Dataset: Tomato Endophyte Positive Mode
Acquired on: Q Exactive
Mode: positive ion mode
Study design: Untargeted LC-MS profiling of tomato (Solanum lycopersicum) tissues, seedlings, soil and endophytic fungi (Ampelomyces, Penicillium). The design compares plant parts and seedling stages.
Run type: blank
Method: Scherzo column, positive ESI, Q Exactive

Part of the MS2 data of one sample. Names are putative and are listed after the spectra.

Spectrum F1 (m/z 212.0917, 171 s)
212.0913;100.0 [C10H14NO4+ precursor]  194.0812;73.2 [C10H12NO3+ loss of H2O]  166.0863;62.8 [C9H12NO2+ loss of CH2O2]  152.0706;66.6 [C8H10NO2+ loss of C2H4O2]  138.0914;34.4 [C8H12NO+ loss of C2H2O3]
136.0757;54.8 [C8H10NO+ loss of C2H4O3]  127.0390;53.8 [C6H7O3+ loss of C4H7NO]  111.0441;58.5 [C6H7O2+ loss of C4H7NO2]  98.0601;50.8 [C5H8NO+ loss of C5H6O3]  86.0601;69.3 [C4H8NO+ loss of C6H6O3]
Spectrum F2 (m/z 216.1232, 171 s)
216.1231;100.0 [C10H18NO4+ precursor]  198.1488;3.6  198.1124;20.9 [C10H16NO3+ loss of H2O]  170.1176;5.7 [C9H16NO2+ loss of CH2O2]  130.0863;8.9 [C6H12NO2+ loss of C4H6O2]
112.0757;12.3 [C6H10NO+ loss of C4H8O3]  98.0601;3.2 [C5H8NO+ loss of C5H10O3]  87.0441;31.7 [C4H7O2+ loss of C6H11NO2]  86.0600;3.4 [C4H8NO+ loss of C6H10O3]  84.0809;6.4 [C5H10N+ loss of C5H8O4]
Spectrum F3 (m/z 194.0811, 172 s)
194.0812;100.0 [C10H12NO3+ precursor]  176.0706;12.3 [C10H10NO2+ loss of H2O]  166.0863;31.0 [C9H12NO2+ loss of CO]  152.0706;9.3 [C8H10NO2+ loss of C2H2O]  148.0756;27.6 [C9H10NO+ loss of CH2O2]
136.0757;14.4 [C8H10NO+ loss of C2H2O2]  108.0444;19.6 [C6H6NO+ loss of C4H6O2]  106.0652;10.9 [C7H8N+ loss of C3H4O3]  98.0600;21.1 [C5H8NO+ loss of C5H4O2]  87.0441;20.2 [C4H7O2+ loss of C6H5NO]
Spectrum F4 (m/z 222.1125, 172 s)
222.1126;100.0 [C12H16NO3+ precursor]  204.1021;4.4 [C12H14NO2+ loss of H2O]  178.1227;45.8 [C11H16NO+ loss of CO2]  163.0391;13.3 [C9H7O3+ loss of C3H9N]  148.1120;3.4 [C10H14N+ loss of C2H2O3]
135.0441;30.8 [C8H7O2+ loss of C4H9NO]  119.0492;63.2 [C8H7O+ loss of C4H9NO2]  118.0413;10.7 [C8H6O+•]  107.0491;6.7 [C7H7O+ loss of C5H9NO2]  91.0543;38.9 [C7H7+ loss of C5H9NO3]
Spectrum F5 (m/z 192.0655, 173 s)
192.0655;100.0 [C10H10NO3+ precursor]  164.0704;4.6 [C9H10NO2+ loss of CO]  150.9689;12.8  148.0757;31.2 [C9H10NO+ loss of CO2]  147.0679;19.7 [C9H9NO+•]
146.0600;20.4 [C9H8NO+ loss of CH2O2]  132.9582;5.2  130.0653;5.0 [C9H8N+ loss of CH2O3]  120.0808;5.0 [C8H10N+ loss of C2O3]  118.0652;8.8 [C8H8N+ loss of C2H2O3]

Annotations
F1 (212.0917): Ion formula C10H14NO4+; adduct and structure open.
F2 (216.1232): Likely formula C10H17NO4 ([M+H]+, ion C10H18NO4+).
F3 (194.0811): Ion formula C10H12NO3+; adduct and structure open.
F4 (222.1125): Ion formula C12H16NO3+; adduct and structure open.
F5 (192.0655): Likely formula C10H9NO3 ([M+H]+, ion C10H10NO3+).
